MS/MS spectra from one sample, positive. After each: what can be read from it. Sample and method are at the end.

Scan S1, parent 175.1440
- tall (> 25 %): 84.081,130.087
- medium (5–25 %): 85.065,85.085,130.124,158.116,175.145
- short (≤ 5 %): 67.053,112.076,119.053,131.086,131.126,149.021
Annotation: [M+H]+, C8H18N2O2, CN(C)CCCCC(N)C(=O)O, N6,N6-Dimethyllysine [level 2]. Belongs to Organic acids and derivatives > Carboxylic acids and derivatives. CE 4.
Peak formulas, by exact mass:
84.081: C5H10N+ (C3H9NO2 lost)
85.065: C5H9O+ (C3H10N2O lost)
130.087: C6H12NO2+ (C2H7N lost)
130.124: C7H16NO+ (CH3NO lost)
175.145: precursor

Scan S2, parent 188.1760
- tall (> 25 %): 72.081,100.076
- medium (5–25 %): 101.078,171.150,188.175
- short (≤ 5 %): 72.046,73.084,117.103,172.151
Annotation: [M+H]+, C9H21N3O, CC(=O)NCCCNCCCCN, N1-Acetylspermidine [level 2]. Belongs to Organic acids and derivatives > Carboximidic acids and derivatives. CE 4.
Peak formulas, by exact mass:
72.081: C4H10N+ from *CCCCN
100.076: C5H10NO+ from *CCCNC(C)=O
117.103: C5H13N2O+ from *NCCCNC(C)=O
171.150: C9H19N2O+ (NH3 lost)
188.175: precursor

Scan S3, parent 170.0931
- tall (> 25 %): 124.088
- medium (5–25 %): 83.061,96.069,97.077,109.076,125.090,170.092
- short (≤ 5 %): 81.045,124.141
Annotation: [M+H]+ of 1-Methyl-L-histidine (C7H11N3O2); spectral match. Cn1cnc(CC(N)C(=O)O)c1 Could also be alpha-Methylhistidine (CC(N)(Cc1c[nH]cn1)C(=O)O). Belongs to Organic acids and derivatives / Carboxylic acids and derivatives. CE 4.
Peak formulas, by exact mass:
81.045: C4H5N2+ (C3H7NO2 lost)
83.061: C4H7N2+ (C3H5NO2 lost)
97.077: C5H9N2+ (C2H3NO2 lost)
109.076: C6H9N2+ (CH3NO2 lost)
124.088: C6H10N3+ (CH2O2 lost)
170.092: precursor

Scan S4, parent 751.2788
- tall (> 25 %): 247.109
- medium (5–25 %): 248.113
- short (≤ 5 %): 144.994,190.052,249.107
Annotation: No annotation. CE 4.

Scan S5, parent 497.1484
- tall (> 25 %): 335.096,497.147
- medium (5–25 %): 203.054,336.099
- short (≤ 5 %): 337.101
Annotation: Likely formula C17H30O15 ([M+Na]+, ion C17H30NaO15+). Class: Organooxygen compounds. CE 4.
Peak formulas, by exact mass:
203.054: C6H12NaO6+
335.096: C11H20NaO10+
497.147: precursor

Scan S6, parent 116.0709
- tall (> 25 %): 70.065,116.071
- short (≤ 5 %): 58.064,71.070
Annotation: Proline, O=C(O)C1CCCN1; C5H9NO2, [M+H]+. No standard was run. Class: Carboxylic acids and derivatives. CE 4.
Ranked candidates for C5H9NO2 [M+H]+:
0.92 Proline, O=C(O)C1CCCN1
0.08 something else
Peak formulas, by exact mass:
70.065: C4H8N+ pyrrolinium (proline/pyrrolidine immonium)
116.071: precursor

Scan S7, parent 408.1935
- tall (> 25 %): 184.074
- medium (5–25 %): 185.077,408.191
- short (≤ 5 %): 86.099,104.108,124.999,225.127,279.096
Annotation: Formula C20H26FN3O5 ([M+H]+), rings plus double bonds: 9. No structure assigned. CE 4.
Peak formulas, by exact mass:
184.074: C4H11FN3O4+
225.127: C16H17O+
408.191: precursor

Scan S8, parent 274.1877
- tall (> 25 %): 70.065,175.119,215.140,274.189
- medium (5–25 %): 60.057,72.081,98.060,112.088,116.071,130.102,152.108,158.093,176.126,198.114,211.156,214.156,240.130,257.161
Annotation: Likely formula C11H23N5O3 ([M+H]+, ion C11H24N5O3+). Class: Carboxylic acids and derivatives. CE 4.
Ranked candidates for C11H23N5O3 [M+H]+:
0.20 Arg-Val, CC(C)C(NC(=O)C(N)CCCNC(=N)N)C(=O)O
0.80 something else
Peak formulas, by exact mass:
70.065: C4H8N+
72.081: C4H10N+
98.060: C5H8NO+
112.088: C5H10N3+
116.071: C5H10NO2+
158.093: C6H12N3O2+
175.119: C6H15N4O2+ (C5H9NO lost)
211.156: C10H19N4O+ (CH5NO2 lost)
214.156: C10H20N3O2+ (CH4N2O lost)
215.140: C10H19N2O3+ (CH5N3 lost)
257.161: C11H21N4O3+ (NH3 lost)
274.189: precursor

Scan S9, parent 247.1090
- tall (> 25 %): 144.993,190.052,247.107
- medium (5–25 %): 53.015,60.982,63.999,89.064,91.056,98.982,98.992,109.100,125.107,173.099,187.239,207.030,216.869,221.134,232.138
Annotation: Not annotated. CE 4.

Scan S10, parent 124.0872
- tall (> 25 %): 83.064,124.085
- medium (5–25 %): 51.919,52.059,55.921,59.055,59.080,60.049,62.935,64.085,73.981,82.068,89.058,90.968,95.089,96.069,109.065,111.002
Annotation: Unknown. CE 4.

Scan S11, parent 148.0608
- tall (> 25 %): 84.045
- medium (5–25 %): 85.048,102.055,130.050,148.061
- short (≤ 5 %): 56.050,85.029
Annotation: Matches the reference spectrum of glutamic acid. Formula C5H9NO4, ion [M+H]+, structure NC(CCC(=O)O)C(=O)O. Belongs to Organic acids and derivatives > Carboxylic acids and derivatives. CE 4.
Peak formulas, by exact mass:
56.050: C3H6N+ (C2H4O4 lost)
84.045: C4H6NO+ (CH2O2 + H2O lost)
85.029: C4H5O2+ (CH5NO2 lost)
102.055: C4H8NO2+ (CH2O2 lost)
130.050: C5H8NO3+ (H2O lost)
148.061: precursor

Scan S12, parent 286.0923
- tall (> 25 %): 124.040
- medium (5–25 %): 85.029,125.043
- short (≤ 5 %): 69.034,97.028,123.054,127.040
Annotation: Ion formula C12H16NO7+; adduct and structure open. CE 4.
Ranked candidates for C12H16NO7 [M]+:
0.42 N-Glucosylnicotinate, O=C(O)c1ccc[n+](C2OC(CO)C(O)C(O)C2O)c1
0.58 something else
Peak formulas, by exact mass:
85.029: C4H5O2+
124.040: C6H6NO2+

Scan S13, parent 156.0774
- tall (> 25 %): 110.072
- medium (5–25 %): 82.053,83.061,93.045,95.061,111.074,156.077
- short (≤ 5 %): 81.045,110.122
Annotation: C6H9N3O2, seen as [M+H]+. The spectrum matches histidine, NC(Cc1cnc[nH]1)C(=O)O (MSI level 2). Belongs to Organic acids and derivatives > Carboxylic acids and derivatives. CE 4.
Peak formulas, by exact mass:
81.045: C4H5N2+ from *Cc1cnc[nH]1
83.061: C4H7N2+ from *Cc1cnc[nH]1
93.045: C5H5N2+ (CH5NO2 lost)
95.061: C5H7N2+ (CH3NO2 lost)
110.072: C5H8N3+ histidine immonium
156.077: precursor

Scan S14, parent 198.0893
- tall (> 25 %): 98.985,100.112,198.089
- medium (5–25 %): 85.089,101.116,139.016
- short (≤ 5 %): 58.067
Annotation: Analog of Phosphocholine (C[N+](C)(C)CCOP(=O)([O-])O); mass difference +14.0157, +CH2. 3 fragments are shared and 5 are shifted. So [M+H]+ of C6H16NO4P. Most simply one more CH2 (methylated form or homolog), position undetermined. The scaffold is a hypothesis. CE 4.
Peak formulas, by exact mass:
98.985: H4O4P+ (C6H13N lost)
100.112: C6H14N+ (H3PO4 lost)
139.016: C3H8O4P+ (C3H9N lost)
198.089: precursor

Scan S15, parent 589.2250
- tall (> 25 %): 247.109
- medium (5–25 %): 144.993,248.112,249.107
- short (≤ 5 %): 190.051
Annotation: No confident match or formula. CE 4.

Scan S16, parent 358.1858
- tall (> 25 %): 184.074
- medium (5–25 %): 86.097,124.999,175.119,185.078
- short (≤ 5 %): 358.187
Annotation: Not annotated. CE 4.

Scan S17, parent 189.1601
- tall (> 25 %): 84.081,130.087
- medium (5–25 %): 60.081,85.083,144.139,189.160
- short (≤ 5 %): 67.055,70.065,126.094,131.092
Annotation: Neutral formula C9H20N2O2 ([M+H]+); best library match Nepsilon,nepsilon,nepsilon-trimethyllysine, SMILES C[N+](C)(C)CCCCC(N)C(=O)[O-]. Class: Organic acids and derivatives > Carboxylic acids and derivatives. CE 4.
Peak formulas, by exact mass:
60.081: C3H10N+ protonated trimethylamine
84.081: C5H10N+
130.087: C6H12NO2+ (C3H9N lost)
144.139: C8H18NO+ (CH3NO lost)
189.160: precursor

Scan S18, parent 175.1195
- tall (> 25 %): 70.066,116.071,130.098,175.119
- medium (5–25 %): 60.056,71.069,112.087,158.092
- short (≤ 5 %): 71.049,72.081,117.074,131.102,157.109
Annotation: Level 2: Arginine | C6H14N4O2 | [M+H]+ | N=C(N)NCCCC(N)C(=O)O. Compound class: Carboxylic acids and derivatives. CE 4.
Peak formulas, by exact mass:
70.066: C4H8N+
71.049: C4H7O+
72.081: C4H10N+
112.087: C5H10N3+ (CH5NO2 lost)
116.071: C5H10NO2+ from *CCCC(N)C(=O)O
130.098: C5H12N3O+ (CH3NO lost)
157.109: C6H13N4O+ (H2O lost)
158.092: C6H12N3O2+ (NH3 lost)
175.119: precursor

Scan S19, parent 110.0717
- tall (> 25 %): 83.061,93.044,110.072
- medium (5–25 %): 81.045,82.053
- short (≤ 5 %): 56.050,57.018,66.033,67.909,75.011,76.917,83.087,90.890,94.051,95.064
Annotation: Ion formula C5H8N3+; adduct and structure open. Possibly formed in the source. CE 4.
Peak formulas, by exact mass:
56.050: C3H6N+ (C2H2N2 lost)
81.045: C4H5N2+ (CH3N lost)
83.061: C4H7N2+ (HCN lost)
93.044: C5H5N2+ (NH3 lost)
110.072: precursor

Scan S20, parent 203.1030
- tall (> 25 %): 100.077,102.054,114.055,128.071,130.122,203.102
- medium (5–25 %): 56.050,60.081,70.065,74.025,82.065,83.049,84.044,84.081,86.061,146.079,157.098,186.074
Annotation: Ion formula C8H15N2O4+; adduct and structure open. Class: Carboxylic acids and derivatives. CE 4.
Ranked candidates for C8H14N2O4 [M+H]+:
0.06 2-[[(2S)-2-acetamidopropanoyl]amino]propanoic acid, CC(=O)NC(C)C(=O)NC(C)C(=O)O
0.05 1-(3-amino-3-carboxypropyl)azetidine-2-carboxylic acid, NC(CCN1CCC1C(=O)O)C(=O)O
0.89 something else
Peak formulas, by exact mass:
56.050: C3H6N+
60.081: C3H10N+
70.065: C4H8N+
74.025: C2H4NO2+
82.065: C5H8N+
83.049: C5H7O+
84.044: C4H6NO+
84.081: C5H10N+
86.061: C4H8NO+
102.054: C4H8NO2+
114.055: C5H8NO2+ (C3H7NO2 lost)
128.071: C6H10NO2+ (C2H5NO2 lost)
157.098: C7H13N2O2+ (CH2O2 lost)
203.102: precursor

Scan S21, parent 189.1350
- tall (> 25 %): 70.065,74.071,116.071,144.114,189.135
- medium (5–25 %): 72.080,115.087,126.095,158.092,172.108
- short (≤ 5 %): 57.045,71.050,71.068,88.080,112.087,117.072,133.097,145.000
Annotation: [M+H]+ of Targinine (C7H16N4O2); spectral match. CN=C(N)NCCCC(N)C(=O)O. Belongs to Carboxylic acids and derivatives. CE 4.
Peak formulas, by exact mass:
57.045: C2H5N2+
70.065: C4H8N+
71.050: C4H7O+
72.080: C4H10N+
112.087: C5H10N3+ (C2H7NO2 lost)
115.087: C5H11N2O+ (C2H6N2O lost)
116.071: C5H10NO2+ from *CCCC(N)C(=O)O
133.097: C5H13N2O2+ from *NCCCC(N)C(=O)O
144.114: C6H14N3O+ (CH3NO lost)
158.092: C6H12N3O2+ (CH5N lost)
172.108: C7H14N3O2+ (NH3 lost)
189.135: precursor
